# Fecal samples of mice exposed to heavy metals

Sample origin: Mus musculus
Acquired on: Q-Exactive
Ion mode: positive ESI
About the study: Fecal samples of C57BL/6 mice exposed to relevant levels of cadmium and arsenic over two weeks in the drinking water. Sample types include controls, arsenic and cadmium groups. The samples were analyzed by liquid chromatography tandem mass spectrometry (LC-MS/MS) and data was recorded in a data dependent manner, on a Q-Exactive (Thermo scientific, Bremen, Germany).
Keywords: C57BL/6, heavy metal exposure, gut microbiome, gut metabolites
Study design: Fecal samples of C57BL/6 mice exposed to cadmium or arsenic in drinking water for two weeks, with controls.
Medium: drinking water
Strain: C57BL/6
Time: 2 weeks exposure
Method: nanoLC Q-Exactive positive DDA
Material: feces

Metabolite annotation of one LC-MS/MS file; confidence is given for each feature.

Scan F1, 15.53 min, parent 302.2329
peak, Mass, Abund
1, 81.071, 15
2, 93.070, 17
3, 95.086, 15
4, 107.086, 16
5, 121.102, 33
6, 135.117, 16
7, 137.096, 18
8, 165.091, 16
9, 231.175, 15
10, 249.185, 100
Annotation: C16H32NO4+; most likely C16H28O4 as [M+NH4]+. No structure assigned.
Fragment ions: 81.071: C6H9+; 93.070: C7H9+; 95.086: C7H11+; 107.086: C8H11+ (C8H21NO4 lost); 121.102: C9H13+ (C7H19NO4 lost); 135.117: C10H15+ (C6H17NO4 lost); 137.096: C9H13O+ (C7H19NO3 lost); 165.091: C10H13O2+ (C6H19NO2 lost); 231.175: C16H23O+ (H9NO3 lost); 249.185: C16H25O2+ (2 H2O + NH3 lost)

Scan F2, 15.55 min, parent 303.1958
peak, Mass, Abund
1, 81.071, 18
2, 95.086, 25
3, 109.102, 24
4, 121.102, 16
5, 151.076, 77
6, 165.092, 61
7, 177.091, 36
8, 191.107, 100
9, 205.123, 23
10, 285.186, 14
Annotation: The ion is C19H27O3+.
Fragment ions: 81.071: C6H9+; 95.086: C7H11+; 109.102: C8H13+ (C11H14O3 lost); 121.102: C9H13+ (C10H14O3 lost); 151.076: C9H11O2+ (C10H16O lost); 165.092: C10H13O2+ (C9H14O lost); 177.091: C11H13O2+ (C8H14O lost); 191.107: C12H15O2+ (C7H12O lost); 205.123: C13H17O2+ (C6H10O lost); 285.186: C19H25O2+ (H2O lost)

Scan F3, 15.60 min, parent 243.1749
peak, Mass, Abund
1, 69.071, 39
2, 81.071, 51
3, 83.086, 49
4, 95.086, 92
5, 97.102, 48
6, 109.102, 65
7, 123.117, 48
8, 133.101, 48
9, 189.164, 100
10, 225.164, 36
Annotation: The ion is C17H23O+.
Fragment ions: 69.071: C5H9+ (C12H14O lost); 81.071: C6H9+ (C11H14O lost); 83.086: C6H11+ (C11H12O lost); 95.086: C7H11+ (C10H12O lost); 97.102: C7H13+ (C10H10O lost); 109.102: C8H13+ (C9H10O lost); 123.117: C9H15+ (C8H8O lost); 133.101: C10H13+ (C7H10O lost); 189.164: C14H21+ (C3H2O lost); 225.164: C17H21+ (H2O lost)

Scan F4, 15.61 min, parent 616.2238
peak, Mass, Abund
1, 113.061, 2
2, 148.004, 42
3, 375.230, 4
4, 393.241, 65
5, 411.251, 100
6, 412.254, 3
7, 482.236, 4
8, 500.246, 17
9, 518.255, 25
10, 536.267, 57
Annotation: C26H43NNaO10S2+; most likely C26H43NO10S2 as [M+Na]+. No structure assigned.
Ranked candidates for C26H43NO10S2 [M+Na]+: CC(CCC(=O)NCCS(=O)(=O)O)C1CCC2C3C(=O)CC4CC(OS(=O)(=O)O)CCC4(C)C3CC(O)C12C (in silico) (0.07); CC(CCC(=O)NCCS(=O)(=O)O)C1CCC2C3C(OS(=O)(=O)O)CC4CC(=O)CCC4(C)C3CC(O)C12C (in silico) (0.04); other (0.89)
Fragment ions: 411.251: C24H36NaO4+; 518.255: C26H41NNaO6S+ (H2O4S lost); 536.267: C26H43NNaO7S+ (SO3 lost)

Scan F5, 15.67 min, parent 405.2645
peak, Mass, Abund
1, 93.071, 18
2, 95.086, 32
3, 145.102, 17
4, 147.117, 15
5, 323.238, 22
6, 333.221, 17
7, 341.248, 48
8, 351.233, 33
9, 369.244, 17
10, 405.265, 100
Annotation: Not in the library, but it fragments like Muricholic acid (CC(CCC(=O)O)C1CCC2C3C(O)C(O)C4CC(O)CCC4(C)C3CCC12C) offset by -4.0313 = -H4. (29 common, 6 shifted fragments) Ion C24H37O5+, neutral C24H36O5. Treat the relationship as a lead only.
Fragment ions: 93.071: C7H9+; 95.086: C7H11+; 145.102: C11H13+; 147.117: C11H15+; 333.221: C24H29O+ (H8O4 lost); 351.233: C24H31O2+ (3 H2O lost); 369.244: C24H33O3+ (2 H2O lost); 405.265: C24H37O5+ precursor

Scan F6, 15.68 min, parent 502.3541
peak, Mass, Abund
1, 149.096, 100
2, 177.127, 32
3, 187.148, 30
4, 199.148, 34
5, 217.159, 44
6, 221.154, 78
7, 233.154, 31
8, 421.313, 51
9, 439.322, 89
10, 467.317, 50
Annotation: The ion is C30H48NO5+.
Fragment ions: 149.096: C10H13O+; 177.127: C12H17O+; 187.148: C14H19+; 199.148: C15H19+; 217.159: C15H21O+; 221.154: C14H21O2+; 233.154: C15H21O2+; 421.313: C29H41O2+ (CH7NO3 lost); 439.322: C29H43O3+ (CH5NO2 lost); 467.317: C30H43O4+ (H2O + NH3 lost)

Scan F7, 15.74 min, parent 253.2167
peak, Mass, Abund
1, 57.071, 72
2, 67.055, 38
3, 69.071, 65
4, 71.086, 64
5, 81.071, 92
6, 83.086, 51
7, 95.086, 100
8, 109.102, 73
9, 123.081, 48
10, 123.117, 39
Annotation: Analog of FA 18:1; mass difference -30.0470, -C2H6. (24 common, 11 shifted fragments) Formula C16H28O2, [M+H]+. The link is tentative.
Fragment ions: 57.071: C4H9+ (C12H20O2 lost); 67.055: C5H7+ (C11H22O2 lost); 69.071: C5H9+ (C11H20O2 lost); 71.086: C5H11+ (C11H18O2 lost); 81.071: C6H9+ (C10H20O2 lost); 83.086: C6H11+ (C10H18O2 lost); 95.086: C7H11+ (C9H18O2 lost); 109.102: C8H13+ (C8H16O2 lost); 123.081: C8H11O+ (C8H18O lost); 123.117: C9H15+ (C7H14O2 lost)

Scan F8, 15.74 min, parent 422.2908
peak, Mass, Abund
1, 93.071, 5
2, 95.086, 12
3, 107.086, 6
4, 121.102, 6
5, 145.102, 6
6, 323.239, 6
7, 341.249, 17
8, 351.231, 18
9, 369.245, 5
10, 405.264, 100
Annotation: C24H40NO5+; most likely C24H36O5 as [M+NH4]+. No structure assigned.
Fragment ions: 93.071: C7H9+; 95.086: C7H11+; 107.086: C8H11+; 121.102: C9H13+; 145.102: C11H13+; 323.239: C23H31O+ (CH9NO4 lost); 341.249: C23H33O2+ (CH7NO3 lost); 369.245: C24H33O3+ (2 H2O + NH3 lost); 405.264: C24H37O5+ (NH3 lost)

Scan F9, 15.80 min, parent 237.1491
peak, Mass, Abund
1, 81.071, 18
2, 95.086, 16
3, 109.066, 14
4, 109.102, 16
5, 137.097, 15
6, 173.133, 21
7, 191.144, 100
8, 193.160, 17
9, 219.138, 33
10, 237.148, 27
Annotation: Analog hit: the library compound | CC(C(=O)O)=C1CCC2(C)CCC(O)C(C)C2C1=O | [M+H]+ | delta -30.0106 | -CH2O. 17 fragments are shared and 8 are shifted. Likely C14H20O3, observed as [M+H]+. Treat the relationship as a lead only.
Fragment ions: 81.071: C6H9+ (C8H12O3 lost); 95.086: C7H11+ (C7H10O3 lost); 109.066: C7H9O+ (C7H12O2 lost); 109.102: C8H13+ (C6H8O3 lost); 137.097: C9H13O+ (C5H8O2 lost); 173.133: C13H17+ (CH2O2 + H2O lost); 191.144: C13H19O+ (CH2O2 lost); 193.160: C13H21O+ (CO2 lost); 219.138: C14H19O2+ (H2O lost); 237.148: C14H21O3+ precursor

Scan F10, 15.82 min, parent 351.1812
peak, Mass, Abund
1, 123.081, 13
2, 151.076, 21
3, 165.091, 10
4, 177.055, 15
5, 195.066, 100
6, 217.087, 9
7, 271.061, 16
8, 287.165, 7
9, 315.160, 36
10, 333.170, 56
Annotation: C19H27O6+; most likely C19H26O6 as [M+H]+. No structure assigned.
Fragment ions: 123.081: C8H11O+; 151.076: C9H11O2+; 165.091: C10H13O2+ (C9H14O4 lost); 177.055: C10H9O3+ (C9H18O3 lost); 195.066: C10H11O4+ (C9H16O2 lost); 217.087: C13H13O3+ (C6H14O3 lost); 287.165: C18H23O3+ (CH2O2 + H2O lost); 315.160: C19H23O4+ (2 H2O lost); 333.170: C19H25O5+ (H2O lost)

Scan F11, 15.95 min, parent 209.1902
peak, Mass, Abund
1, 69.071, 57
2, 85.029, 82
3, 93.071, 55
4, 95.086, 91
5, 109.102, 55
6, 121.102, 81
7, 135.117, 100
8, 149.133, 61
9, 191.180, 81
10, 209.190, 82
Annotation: The ion is C14H25O+.
Fragment ions: 69.071: C5H9+ (C9H16O lost); 93.071: C7H9+ (C7H16O lost); 95.086: C7H11+ (C7H14O lost); 109.102: C8H13+ (C6H12O lost); 121.102: C9H13+ (C5H12O lost); 135.117: C10H15+ (C4H10O lost); 149.133: C11H17+ (C3H8O lost); 191.180: C14H23+ (H2O lost); 209.190: C14H25O+ precursor

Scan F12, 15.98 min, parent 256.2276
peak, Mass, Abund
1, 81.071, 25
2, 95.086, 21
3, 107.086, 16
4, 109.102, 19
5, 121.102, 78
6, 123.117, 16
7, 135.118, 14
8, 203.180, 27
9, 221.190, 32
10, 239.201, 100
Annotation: The ion is C15H30NO2+.
Fragment ions: 81.071: C6H9+ (C9H21NO2 lost); 95.086: C7H11+ (C8H19NO2 lost); 107.086: C8H11+ (C7H19NO2 lost); 109.102: C8H13+ (C7H17NO2 lost); 121.102: C9H13+ (C6H17NO2 lost); 123.117: C9H15+ (C6H15NO2 lost); 135.118: C10H15+ (C5H15NO2 lost); 203.180: C15H23+ (2 H2O + NH3 lost); 221.190: C15H25O+ (H2O + NH3 lost); 239.201: C15H27O2+ (NH3 lost)

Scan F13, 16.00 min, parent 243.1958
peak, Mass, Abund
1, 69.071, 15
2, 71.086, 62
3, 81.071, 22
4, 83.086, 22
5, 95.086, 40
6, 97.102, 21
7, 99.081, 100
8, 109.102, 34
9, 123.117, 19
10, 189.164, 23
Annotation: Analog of FA 18:2;O; mass difference -54.0470, -C4H6. 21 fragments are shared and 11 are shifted. Likely C14H26O3, observed as [M+H]+. The formula is firmer than the structure.
Fragment ions: 69.071: C5H9+ (C9H18O3 lost); 71.086: C5H11+ (C9H16O3 lost); 81.071: C6H9+ (C8H18O3 lost); 83.086: C6H11+ (C8H16O3 lost); 95.086: C7H11+ (C7H16O3 lost); 97.102: C7H13+ (C7H14O3 lost); 99.081: C6H11O+ (C8H16O2 lost); 109.102: C8H13+ (C6H14O3 lost); 123.117: C9H15+ (C5H12O3 lost); 189.164: C14H21+ (3 H2O lost)

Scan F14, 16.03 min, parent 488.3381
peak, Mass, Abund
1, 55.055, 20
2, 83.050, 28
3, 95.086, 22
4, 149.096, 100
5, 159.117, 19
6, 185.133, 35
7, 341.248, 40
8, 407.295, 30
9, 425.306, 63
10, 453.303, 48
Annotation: The ion is C29H46NO5+.
Fragment ions: 55.055: C4H7+; 83.050: C5H7O+; 95.086: C7H11+; 149.096: C10H13O+; 159.117: C12H15+; 185.133: C14H17+; 341.248: C23H33O2+ (C6H13NO3 lost); 407.295: C28H39O2+ (CH7NO3 lost); 425.306: C28H41O3+ (CH5NO2 lost); 453.303: C29H41O4+ (H2O + NH3 lost)

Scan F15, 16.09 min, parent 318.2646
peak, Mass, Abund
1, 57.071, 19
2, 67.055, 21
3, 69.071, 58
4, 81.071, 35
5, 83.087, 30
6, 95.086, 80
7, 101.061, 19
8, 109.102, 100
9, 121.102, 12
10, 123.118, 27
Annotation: C17H36NO4+; most likely C17H32O4 as [M+NH4]+. No structure assigned.
Fragment ions: 57.071: C4H9+; 67.055: C5H7+; 69.071: C5H9+; 81.071: C6H9+; 83.087: C6H11+; 95.086: C7H11+; 101.061: C5H9O2+; 109.102: C8H13+; 121.102: C9H13+ (C8H23NO4 lost); 123.118: C9H15+ (C8H21NO4 lost)

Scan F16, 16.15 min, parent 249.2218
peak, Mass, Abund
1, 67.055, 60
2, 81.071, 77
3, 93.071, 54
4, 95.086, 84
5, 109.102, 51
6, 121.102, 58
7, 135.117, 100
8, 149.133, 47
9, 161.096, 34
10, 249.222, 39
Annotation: The ion is C17H29O+.
Fragment ions: 67.055: C5H7+ (C12H22O lost); 81.071: C6H9+ (C11H20O lost); 93.071: C7H9+ (C10H20O lost); 95.086: C7H11+ (C10H18O lost); 109.102: C8H13+ (C9H16O lost); 121.102: C9H13+ (C8H16O lost); 135.117: C10H15+ (C7H14O lost); 149.133: C11H17+ (C6H12O lost); 249.222: C17H29O+ precursor

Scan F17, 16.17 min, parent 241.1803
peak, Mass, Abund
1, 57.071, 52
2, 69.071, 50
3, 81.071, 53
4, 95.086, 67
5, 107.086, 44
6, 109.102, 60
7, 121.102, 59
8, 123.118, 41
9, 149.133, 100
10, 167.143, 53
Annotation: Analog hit: FA 14:1 | [M+H]+ | delta +13.9793 | +O -H2. 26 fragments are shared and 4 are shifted. That gives C14H24O3 ([M+H]+). Suggests CH2 oxidized to a carbonyl. The formula is firmer than the structure.
Fragment ions: 57.071: C4H9+ (C10H16O3 lost); 69.071: C5H9+ (C9H16O3 lost); 81.071: C6H9+ (C8H16O3 lost); 95.086: C7H11+ (C7H14O3 lost); 107.086: C8H11+ (C6H14O3 lost); 109.102: C8H13+ (C6H12O3 lost); 121.102: C9H13+ (C5H12O3 lost); 123.118: C9H15+ (C5H10O3 lost); 149.133: C11H17+ (C3H8O3 lost)

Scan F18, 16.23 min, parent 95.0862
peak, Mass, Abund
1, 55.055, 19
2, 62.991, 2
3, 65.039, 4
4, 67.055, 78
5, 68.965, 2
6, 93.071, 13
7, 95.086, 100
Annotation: The ion is C7H11+.
Fragment ions: 55.055: C4H7+ (C3H4 lost); 65.039: C5H5+ (C2H6 lost); 67.055: C5H7+ (C2H4 lost); 95.086: C7H11+ precursor

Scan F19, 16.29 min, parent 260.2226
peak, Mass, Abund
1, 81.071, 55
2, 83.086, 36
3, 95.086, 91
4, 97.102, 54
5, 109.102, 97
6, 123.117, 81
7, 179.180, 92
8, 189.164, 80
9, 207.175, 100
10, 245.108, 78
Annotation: C14H30NO3+; most likely C14H26O3 as [M+NH4]+. No structure assigned.
Fragment ions: 81.071: C6H9+ (C8H21NO3 lost); 83.086: C6H11+ (C8H19NO3 lost); 95.086: C7H11+ (C7H19NO3 lost); 97.102: C7H13+ (C7H17NO3 lost); 109.102: C8H13+ (C6H17NO3 lost); 123.117: C9H15+ (C5H15NO3 lost); 179.180: C13H23+ (CH7NO3 lost); 189.164: C14H21+ (H9NO3 lost); 207.175: C14H23O+ (2 H2O + NH3 lost)

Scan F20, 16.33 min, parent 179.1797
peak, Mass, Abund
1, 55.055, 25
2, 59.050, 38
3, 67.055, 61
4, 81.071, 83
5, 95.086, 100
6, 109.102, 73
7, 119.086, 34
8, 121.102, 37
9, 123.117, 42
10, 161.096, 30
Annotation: The ion is C13H23+.
Fragment ions: 55.055: C4H7+ (C9H16 lost); 67.055: C5H7+ (C8H16 lost); 81.071: C6H9+ (C7H14 lost); 95.086: C7H11+ (C6H12 lost); 109.102: C8H13+ (C5H10 lost); 121.102: C9H13+ (C4H10 lost); 123.117: C9H15+ (C4H8 lost)

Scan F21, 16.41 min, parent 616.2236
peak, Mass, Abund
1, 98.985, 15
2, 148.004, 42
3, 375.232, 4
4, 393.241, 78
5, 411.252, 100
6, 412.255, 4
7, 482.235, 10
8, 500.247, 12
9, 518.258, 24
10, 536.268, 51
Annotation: C26H43NNaO10S2+; most likely C26H43NO10S2 as [M+Na]+. No structure assigned.
Ranked candidates for C26H43NO10S2 [M+Na]+: CC(CCC(=O)NCCS(=O)(=O)O)C1CCC2C3C(=O)CC4CC(OS(=O)(=O)O)CCC4(C)C3CC(O)C12C (in silico) (0.07); CC(CCC(=O)NCCS(=O)(=O)O)C1CCC2C3C(OS(=O)(=O)O)CC4CC(=O)CCC4(C)C3CC(O)C12C (in silico) (0.04); other (0.89)
Fragment ions: 411.252: C24H36NaO4+; 518.258: C26H41NNaO6S+ (H2O4S lost); 536.268: C26H43NNaO7S+ (SO3 lost)

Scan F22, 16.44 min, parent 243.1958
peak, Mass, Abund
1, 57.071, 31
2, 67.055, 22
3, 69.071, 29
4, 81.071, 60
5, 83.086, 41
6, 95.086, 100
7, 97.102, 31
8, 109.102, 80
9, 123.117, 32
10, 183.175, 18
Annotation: Level 3: related to the [M+H-H2O]+ ion of 9,10-Dihydroxystearic acid, CCCCCCCCC(O)C(O)CCCCCCCC(=O)O, with -C4H8 (-56.0626 Da). (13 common, 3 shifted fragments) That gives C14H27O3+. Treat the relationship as a lead only.
Fragment ions: 57.071: C4H9+ (C10H18O3 lost); 67.055: C5H7+ (C9H20O3 lost); 69.071: C5H9+ (C9H18O3 lost); 81.071: C6H9+ (C8H18O3 lost); 83.086: C6H11+ (C8H16O3 lost); 95.086: C7H11+ (C7H16O3 lost); 97.102: C7H13+ (C7H14O3 lost); 109.102: C8H13+ (C6H14O3 lost); 123.117: C9H15+ (C5H12O3 lost)

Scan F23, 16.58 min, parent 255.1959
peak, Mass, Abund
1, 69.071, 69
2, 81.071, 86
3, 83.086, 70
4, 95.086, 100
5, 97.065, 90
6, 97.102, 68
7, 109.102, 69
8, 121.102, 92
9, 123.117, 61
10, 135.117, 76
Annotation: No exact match. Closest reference: 8-hydroxy-8-(3-octyloxiran-2-yl)octanoic acid, CCCCCCCCC1OC1C(O)CCCCCCC(=O)O ([M+H-H2O]+ 297.2424), shifted by -42.0470 (-C3H6). 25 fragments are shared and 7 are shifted. Ion formula C15H27O3+. Treat the relationship as a lead only.
Fragment ions: 69.071: C5H9+ (C10H18O3 lost); 81.071: C6H9+ (C9H18O3 lost); 83.086: C6H11+ (C9H16O3 lost); 95.086: C7H11+ (C8H16O3 lost); 97.065: C6H9O+ (C9H18O2 lost); 97.102: C7H13+ (C8H14O3 lost); 109.102: C8H13+ (C7H14O3 lost); 121.102: C9H13+ (C6H14O3 lost); 123.117: C9H15+ (C6H12O3 lost); 135.117: C10H15+ (C5H12O3 lost)

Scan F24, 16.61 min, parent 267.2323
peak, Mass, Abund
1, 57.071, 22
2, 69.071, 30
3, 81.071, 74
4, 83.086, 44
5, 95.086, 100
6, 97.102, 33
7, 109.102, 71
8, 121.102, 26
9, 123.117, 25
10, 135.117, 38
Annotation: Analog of FA 18:1; mass difference -16.0313, -CH4. (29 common, 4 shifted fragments) Formula C17H30O2, [M+H]+. Treat the relationship as a lead only.
Fragment ions: 57.071: C4H9+; 69.071: C5H9+ (C12H22O2 lost); 81.071: C6H9+ (C11H22O2 lost); 83.086: C6H11+ (C11H20O2 lost); 95.086: C7H11+ (C10H20O2 lost); 97.102: C7H13+ (C10H18O2 lost); 109.102: C8H13+ (C9H18O2 lost); 121.102: C9H13+ (C8H18O2 lost); 123.117: C9H15+ (C8H16O2 lost); 135.117: C10H15+ (C7H16O2 lost)

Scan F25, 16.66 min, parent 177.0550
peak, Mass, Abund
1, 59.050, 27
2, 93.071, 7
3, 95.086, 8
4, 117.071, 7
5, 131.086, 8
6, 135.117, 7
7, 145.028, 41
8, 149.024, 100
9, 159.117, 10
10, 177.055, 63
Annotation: Tentative composition C10H9O3+.
Fragment ions: 93.071: C7H9+ (C3O3 lost); 145.028: C9H5O2+ (CH4O lost); 149.024: C8H5O3+ (C2H4 lost); 177.055: C10H9O3+ precursor

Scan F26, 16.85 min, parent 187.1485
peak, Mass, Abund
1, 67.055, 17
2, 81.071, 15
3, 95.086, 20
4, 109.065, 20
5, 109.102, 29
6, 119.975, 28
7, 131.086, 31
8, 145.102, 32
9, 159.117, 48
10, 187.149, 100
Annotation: The ion is C14H19+.
Fragment ions: 67.055: C5H7+ (C9H12 lost); 81.071: C6H9+ (C8H10 lost); 95.086: C7H11+ (C7H8 lost); 109.102: C8H13+ (C6H6 lost); 131.086: C10H11+ (C4H8 lost); 145.102: C11H13+ (C3H6 lost); 159.117: C12H15+ (C2H4 lost); 187.149: C14H19+ precursor

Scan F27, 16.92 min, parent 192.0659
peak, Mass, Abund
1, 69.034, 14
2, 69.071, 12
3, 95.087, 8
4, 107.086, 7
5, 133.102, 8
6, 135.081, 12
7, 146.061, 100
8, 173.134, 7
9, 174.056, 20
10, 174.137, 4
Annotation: C10H10NO3+; most likely C10H9NO3 as [M+H]+. No structure assigned.
Ranked candidates for C10H9NO3 [M+H]+: (2-oxo-2,3-dihydro-1H-indol-3-yl)acetic acid, O=C(O)CC1C(O)=Nc2ccccc21 (0.07); 2-(2-hydroxy-1H-indol-5-yl)acetic acid, O=C(O)Cc1ccc2[nH]c(O)cc2c1 (0.05); other (0.88)
Fragment ions: 69.034: C4H5O+ (C6H5NO2 lost); 146.061: C9H8NO+ (CH2O2 lost); 174.056: C10H8NO2+ (H2O lost)

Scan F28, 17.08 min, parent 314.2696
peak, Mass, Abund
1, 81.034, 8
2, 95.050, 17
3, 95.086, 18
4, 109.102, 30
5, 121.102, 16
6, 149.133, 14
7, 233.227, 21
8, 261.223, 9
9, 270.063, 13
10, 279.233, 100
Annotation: The ion is C18H36NO3+.
Fragment ions: 81.034: C5H5O+; 95.050: C6H7O+; 95.086: C7H11+; 109.102: C8H13+; 121.102: C9H13+ (C9H23NO3 lost); 149.133: C11H17+ (C7H19NO3 lost); 233.227: C17H29+ (CH7NO3 lost); 261.223: C18H29O+ (2 H2O + NH3 lost); 279.233: C18H31O2+ (H2O + NH3 lost)

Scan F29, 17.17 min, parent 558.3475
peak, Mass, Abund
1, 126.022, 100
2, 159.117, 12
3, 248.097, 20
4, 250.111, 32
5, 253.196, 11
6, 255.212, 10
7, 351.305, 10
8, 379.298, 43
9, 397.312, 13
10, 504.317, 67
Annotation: C29H52NO7S+; most likely C29H51NO7S as [M+H]+. No structure assigned. Class: Steroids and steroid derivatives.
Ranked candidates for C29H51NO7S [M+H]+: CC(CCCC(C)C1CCC2C3C(O)CC4CC(O)CC(O)C4(C)C3CCC12C)C(=O)NCCS(=O)(=O)O (0.10); CC(CCCC(C)C1CCC2C3C(O)CC4CC(O)CCC4(C)C3CC(O)C12C)C(=O)NCCS(=O)(=O)O (0.10); CC(CCCC(C)C1C(O)CC2C3C(O)CC4CC(O)CCC4(C)C3CCC21C)C(=O)NCCS(=O)(=O)O (in silico) (0.05); other (0.75)
Fragment ions: 126.022: C2H8NO3S+; 159.117: C12H15+; 248.097: C10H18NO4S+; 250.111: C10H20NO4S+; 253.196: C19H25+; 255.212: C19H27+; 351.305: C26H39+; 397.312: C27H41O2+ (C2H11NO5S lost); 504.317: C29H46NO4S+ (3 H2O lost)

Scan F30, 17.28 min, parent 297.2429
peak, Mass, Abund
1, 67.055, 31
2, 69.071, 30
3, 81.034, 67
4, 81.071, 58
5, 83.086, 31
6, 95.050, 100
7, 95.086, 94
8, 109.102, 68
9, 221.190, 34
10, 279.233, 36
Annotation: Level 3: related to FA 18:1, with +O -H2 (+13.9793 Da). (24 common, 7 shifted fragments) So [M+H]+ of C18H32O3. Treat the relationship as a lead only.
Fragment ions: 67.055: C5H7+; 69.071: C5H9+; 81.034: C5H5O+; 81.071: C6H9+; 83.086: C6H11+; 95.050: C6H7O+; 95.086: C7H11+; 109.102: C8H13+ (C10H20O3 lost); 279.233: C18H31O2+ (H2O lost)

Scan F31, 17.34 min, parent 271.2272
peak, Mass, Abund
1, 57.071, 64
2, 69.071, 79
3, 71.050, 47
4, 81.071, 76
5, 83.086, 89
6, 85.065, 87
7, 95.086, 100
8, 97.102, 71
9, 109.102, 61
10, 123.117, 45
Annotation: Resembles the [M+H-H2O]+ spectrum of FA 16:1 (m/z 237.2213); the precursor differs by +H2O2. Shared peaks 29, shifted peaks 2. That gives C16H31O3+. Likely change: two hydroxyls across a double bond. The link is tentative.
Fragment ions: 57.071: C4H9+; 69.071: C5H9+; 71.050: C4H7O+; 81.071: C6H9+ (C10H22O3 lost); 83.086: C6H11+ (C10H20O3 lost); 85.065: C5H9O+ (C11H22O2 lost); 95.086: C7H11+ (C9H20O3 lost); 97.102: C7H13+ (C9H18O3 lost); 109.102: C8H13+ (C8H18O3 lost); 123.117: C9H15+ (C7H16O3 lost)

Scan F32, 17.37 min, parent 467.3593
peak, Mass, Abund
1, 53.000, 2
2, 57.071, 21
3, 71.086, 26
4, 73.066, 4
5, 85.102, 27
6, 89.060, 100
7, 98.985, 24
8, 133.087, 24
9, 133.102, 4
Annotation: The ion is C24H51O8+. Class: Organooxygen compounds.
Fragment ions: 57.071: C4H9+; 71.086: C5H11+; 85.102: C6H13+; 89.060: C4H9O2+; 133.087: C6H13O3+

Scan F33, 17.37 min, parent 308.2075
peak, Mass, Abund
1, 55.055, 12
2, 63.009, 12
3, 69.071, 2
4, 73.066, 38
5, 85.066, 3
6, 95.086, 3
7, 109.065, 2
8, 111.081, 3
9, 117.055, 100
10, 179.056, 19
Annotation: C14H30NO6+; most likely C14H26O6 as [M+NH4]+. No structure assigned.
Ranked candidates for C14H26O6 [M+NH4]+: CC(OC(=O)OC(C)(C)C)C(C)OC(=O)OC(C)(C)C (0.11); CC(C)(C)OC(=O)OCCCCOC(=O)OC(C)(C)C (in silico) (0.08); butan-2-yl 3-butan-2-yloxycarbonyloxybutan-2-yl carbonate, CCC(C)OC(=O)OC(C)C(C)OC(=O)OC(C)CC (0.04); other (0.77)
Fragment ions: 55.055: C4H7+; 63.009: CH3O3+; 73.066: C4H9O+; 117.055: C5H9O3+ (C9H21NO3 lost); 179.056: C6H11O6+ (C8H19N lost)

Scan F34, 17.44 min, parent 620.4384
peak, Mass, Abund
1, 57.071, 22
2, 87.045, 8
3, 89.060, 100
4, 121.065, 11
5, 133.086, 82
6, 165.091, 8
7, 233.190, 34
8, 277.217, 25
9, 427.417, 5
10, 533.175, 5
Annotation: Level 3: related to the [M+NH4]+ ion of Nonoxynol-9, CCCCCCCCCc1ccc(OCCOCCOCCOCCOCCOCCOCCOCCOCCO)cc1, with -CH2 (-14.0157 Da). 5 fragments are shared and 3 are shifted. Ion C32H62NO10+, neutral C32H58O10. The link is tentative.
Fragment ions: 57.071: C4H9+; 87.045: C4H7O2+; 89.060: C4H9O2+; 121.065: C8H9O+; 133.086: C6H13O3+; 165.091: C10H13O2+; 233.190: C16H25O+; 277.217: C18H29O2+

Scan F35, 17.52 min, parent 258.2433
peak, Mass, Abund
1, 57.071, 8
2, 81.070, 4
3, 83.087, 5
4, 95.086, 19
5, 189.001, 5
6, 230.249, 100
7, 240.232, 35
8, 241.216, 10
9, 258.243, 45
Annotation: The ion is C15H32NO2+.
Fragment ions: 57.071: C4H9+; 81.070: C6H9+ (C9H23NO2 lost); 83.087: C6H11+ (C9H21NO2 lost); 95.086: C7H11+ (C8H21NO2 lost); 230.249: C14H32NO+ (CO lost); 240.232: C15H30NO+ (H2O lost); 241.216: C15H29O2+ (NH3 lost); 258.243: C15H32NO2+ precursor

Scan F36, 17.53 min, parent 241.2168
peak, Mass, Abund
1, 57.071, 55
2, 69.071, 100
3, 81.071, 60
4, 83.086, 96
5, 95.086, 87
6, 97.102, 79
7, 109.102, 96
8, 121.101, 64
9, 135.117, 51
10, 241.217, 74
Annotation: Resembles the [M+H]+ spectrum of FA 16:1 (m/z 255.2319); the precursor differs by -CH2. (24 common, 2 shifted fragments) So [M+H]+ of C15H28O2. Likely change: one CH2 fewer (demethylated form or lower homolog). The formula is firmer than the structure.
Fragment ions: 57.071: C4H9+ (C11H20O2 lost); 69.071: C5H9+ (C10H20O2 lost); 81.071: C6H9+ (C9H20O2 lost); 83.086: C6H11+ (C9H18O2 lost); 95.086: C7H11+ (C8H18O2 lost); 97.102: C7H13+ (C8H16O2 lost); 109.102: C8H13+ (C7H16O2 lost); 121.101: C9H13+ (C6H16O2 lost); 241.217: C15H29O2+ precursor

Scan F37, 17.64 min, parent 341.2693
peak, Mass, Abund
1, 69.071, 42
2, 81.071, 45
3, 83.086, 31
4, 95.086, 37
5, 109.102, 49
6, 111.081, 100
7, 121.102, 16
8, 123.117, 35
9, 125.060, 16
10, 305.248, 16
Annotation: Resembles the [M+H]+ spectrum of FA 18:2;O (m/z 297.2424); the precursor differs by +C2H4O. (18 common, 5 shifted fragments) Likely C20H36O4, observed as [M+H]+. The link is tentative.
Fragment ions: 69.071: C5H9+; 81.071: C6H9+; 83.086: C6H11+; 95.086: C7H11+; 109.102: C8H13+; 111.081: C7H11O+; 121.102: C9H13+; 123.117: C9H15+; 305.248: C20H33O2+ (2 H2O lost)

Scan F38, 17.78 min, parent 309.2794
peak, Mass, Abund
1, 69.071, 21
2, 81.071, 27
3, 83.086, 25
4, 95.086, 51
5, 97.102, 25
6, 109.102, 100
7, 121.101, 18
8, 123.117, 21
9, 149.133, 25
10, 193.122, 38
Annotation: The ion is C20H37O2+.
Fragment ions: 69.071: C5H9+; 81.071: C6H9+; 83.086: C6H11+; 95.086: C7H11+; 97.102: C7H13+; 109.102: C8H13+; 121.101: C9H13+ (C11H24O2 lost); 123.117: C9H15+ (C11H22O2 lost); 149.133: C11H17+ (C9H20O2 lost)
